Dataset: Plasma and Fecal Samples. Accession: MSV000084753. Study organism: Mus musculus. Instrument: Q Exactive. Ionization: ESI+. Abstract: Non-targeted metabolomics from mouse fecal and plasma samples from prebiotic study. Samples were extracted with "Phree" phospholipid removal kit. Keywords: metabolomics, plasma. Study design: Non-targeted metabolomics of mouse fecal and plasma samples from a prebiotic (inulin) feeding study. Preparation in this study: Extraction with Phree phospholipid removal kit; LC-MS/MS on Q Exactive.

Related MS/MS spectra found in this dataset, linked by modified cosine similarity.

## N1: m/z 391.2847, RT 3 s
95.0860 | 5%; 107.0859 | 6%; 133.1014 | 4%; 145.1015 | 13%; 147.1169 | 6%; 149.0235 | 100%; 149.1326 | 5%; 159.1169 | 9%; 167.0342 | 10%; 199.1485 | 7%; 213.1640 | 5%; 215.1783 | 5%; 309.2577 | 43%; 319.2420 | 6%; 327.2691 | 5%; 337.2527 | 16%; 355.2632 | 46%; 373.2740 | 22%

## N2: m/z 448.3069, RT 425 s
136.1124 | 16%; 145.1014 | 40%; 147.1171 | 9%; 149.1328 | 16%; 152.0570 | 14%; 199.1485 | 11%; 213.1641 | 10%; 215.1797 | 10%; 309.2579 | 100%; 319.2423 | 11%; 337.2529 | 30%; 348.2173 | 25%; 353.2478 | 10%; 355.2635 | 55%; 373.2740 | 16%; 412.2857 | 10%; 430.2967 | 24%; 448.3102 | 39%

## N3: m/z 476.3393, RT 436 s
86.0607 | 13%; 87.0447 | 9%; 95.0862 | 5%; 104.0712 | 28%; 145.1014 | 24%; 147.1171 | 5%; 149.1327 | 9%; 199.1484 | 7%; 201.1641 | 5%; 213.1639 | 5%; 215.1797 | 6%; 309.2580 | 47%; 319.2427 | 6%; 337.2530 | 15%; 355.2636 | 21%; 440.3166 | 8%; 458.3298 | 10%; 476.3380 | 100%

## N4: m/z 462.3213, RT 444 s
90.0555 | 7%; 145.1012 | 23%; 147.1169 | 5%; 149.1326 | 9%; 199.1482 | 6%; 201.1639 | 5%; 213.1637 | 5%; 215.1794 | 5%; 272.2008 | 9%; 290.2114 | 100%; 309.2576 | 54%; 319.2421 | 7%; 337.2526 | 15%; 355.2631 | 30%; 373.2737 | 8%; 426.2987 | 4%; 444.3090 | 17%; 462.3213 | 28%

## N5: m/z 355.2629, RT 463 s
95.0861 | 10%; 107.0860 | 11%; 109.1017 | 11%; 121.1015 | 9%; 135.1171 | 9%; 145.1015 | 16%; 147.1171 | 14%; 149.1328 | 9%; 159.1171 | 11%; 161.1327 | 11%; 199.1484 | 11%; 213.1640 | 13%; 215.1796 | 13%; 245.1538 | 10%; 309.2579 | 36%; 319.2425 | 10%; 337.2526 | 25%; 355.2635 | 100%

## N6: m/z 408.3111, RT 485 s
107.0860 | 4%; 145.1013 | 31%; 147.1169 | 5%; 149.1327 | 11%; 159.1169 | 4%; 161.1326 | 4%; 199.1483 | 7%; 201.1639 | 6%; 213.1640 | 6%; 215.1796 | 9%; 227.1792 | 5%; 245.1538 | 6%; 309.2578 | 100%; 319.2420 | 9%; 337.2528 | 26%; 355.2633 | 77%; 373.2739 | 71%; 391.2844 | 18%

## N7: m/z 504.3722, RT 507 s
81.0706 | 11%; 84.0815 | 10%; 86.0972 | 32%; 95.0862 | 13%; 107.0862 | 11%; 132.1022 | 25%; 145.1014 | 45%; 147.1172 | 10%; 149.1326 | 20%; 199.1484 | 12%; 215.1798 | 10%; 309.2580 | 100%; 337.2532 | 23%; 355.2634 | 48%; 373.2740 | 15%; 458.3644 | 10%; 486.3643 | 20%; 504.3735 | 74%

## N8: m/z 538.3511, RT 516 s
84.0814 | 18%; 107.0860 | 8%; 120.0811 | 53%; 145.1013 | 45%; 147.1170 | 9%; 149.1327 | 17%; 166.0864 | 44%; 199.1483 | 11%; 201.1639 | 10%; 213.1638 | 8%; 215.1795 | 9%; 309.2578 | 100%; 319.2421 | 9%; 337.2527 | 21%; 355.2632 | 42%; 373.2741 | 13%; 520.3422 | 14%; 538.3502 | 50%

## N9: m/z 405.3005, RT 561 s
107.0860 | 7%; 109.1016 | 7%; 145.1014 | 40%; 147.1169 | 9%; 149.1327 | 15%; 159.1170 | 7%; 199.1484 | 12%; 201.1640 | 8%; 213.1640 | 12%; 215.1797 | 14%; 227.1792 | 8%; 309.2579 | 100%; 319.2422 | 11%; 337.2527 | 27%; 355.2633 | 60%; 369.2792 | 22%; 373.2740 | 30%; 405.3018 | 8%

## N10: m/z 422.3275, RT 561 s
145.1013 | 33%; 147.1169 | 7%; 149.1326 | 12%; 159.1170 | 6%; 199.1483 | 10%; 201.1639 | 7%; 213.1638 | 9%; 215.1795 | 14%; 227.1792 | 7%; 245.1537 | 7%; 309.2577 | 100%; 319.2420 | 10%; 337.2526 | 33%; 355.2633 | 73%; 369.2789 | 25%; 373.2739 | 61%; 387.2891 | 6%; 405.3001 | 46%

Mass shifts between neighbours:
N10 - N9: 17.0270 (+H3N)
N2 - N9: 43.0064 (+CHNO)
N3 - N9: 71.0388 (+C3H5NO)
N8 - N9: 133.0506 (+C8H7NO)
N9 - N5: 50.0376 (+CH6O2)
N4 - N9: 57.0208 (+C2H3NO)
N9 - N1: 14.0158 (+CH2)
N10 - N6: 14.0165 (+CH2)
N7 - N3: 28.0329 (+C2H4)

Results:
N9: Fragments: 373.2740 C24H37O3+, 355.2633 C24H35O2+, 309.2579 C23H33+, 145.1014 C11H13+. [M+H]+ of methyl (3alpha)-3-hydroxy-12-oxocholan-24-oate (C25H40O4); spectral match. COC(=O)CCC(C)C1CCC2C3CCC4CC(O)CCC4(C)C3CC(=O)C12C
N10: Assigned ions: 373.2739 C24H37O3+, 355.2633 C24H35O2+, 309.2577 C23H33+. Ion formula C25H44NO4+; adduct and structure open.
N2: Level 3: related to the [M+H]+ ion of 12-Ketolithocholic acid, CC(CCC(=O)O)C1CCC2C3CCC4CC(O)CCC4(C)C3CC(=O)C12C, with +C2H3NO (+57.0215 Da). Formula C26H41NO5, [M+H]+. Likely change: a glycine residue added. The scaffold is a hypothesis.
N3: Peaks explained: 458.3298 C28H44NO4+, 355.2636 C24H35O2+, 309.2580 C23H33+, 145.1014 C11H13+, 104.0712 C4H10NO2+, 86.0607 C4H8NO+. Level 3: related to the [M+H]+ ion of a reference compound, CC(CCC(=O)OCC(C)(C)N)C1CCC2C3CCC4CC(O)CCC4(C)C3CC(=O)C12C, with +O -H2 (+13.9793 Da). Likely C28H45NO5, observed as [M+H]+. Most simply CH2 oxidized to a carbonyl, position undetermined. The formula is firmer than the structure.
N8: Fragment formulas: 520.3422 C33H46NO4+, 355.2632 C24H35O2+, 337.2527 C24H33O+, 309.2578 C23H33+, 149.1327 C11H17+, 145.1013 C11H13+. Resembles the [M+H]+ spectrum of 12-Ketolithocholic acid (CC(CCC(=O)O)C1CCC2C3CCC4CC(O)CCC4(C)C3CC(=O)C12C, m/z 391.2843); the precursor differs by +C9H9NO. Likely C33H47NO5, observed as [M+H]+. Most simply a phenylalanine residue added, position undetermined. Treat the relationship as a lead only.
N5: Ion formula C24H35O2+; adduct and structure open. Likely class: Steroids and steroid derivatives. Possibly formed in the source.
N4: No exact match. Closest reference: methyl (3alpha)-3-hydroxy-12-oxocholan-24-oate, COC(=O)CCC(C)C1CCC2C3CCC4CC(O)CCC4(C)C3CC(=O)C12C ([M+H]+ 405.2999), shifted by +57.0215 (+C2H3NO). Ion C27H44NO5+, neutral C27H43NO5. The link is tentative.
N1: C24H38O4, seen as [M+H]+. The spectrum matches 12-Ketolithocholic acid, CC(CCC(=O)O)C1CCC2C3CCC4CC(O)CCC4(C)C3CC(=O)C12C (MSI level 2).
N6: Fragment formulas: 373.2739 C24H37O3+, 355.2633 C24H35O2+, 309.2578 C23H33+, 145.1013 C11H13+. Level 3: C24H38O4 | [M+NH4]+ | 12-Ketolithocholic acid or isomer | CC(CCC(=O)O)C1CCC2C3CCC4CC(O)CCC4(C)C3CC(=O)C12C
N7: N3 +C2H4, so C30H49NO5 as [M+H]+; structure inferred from the neighbour only.
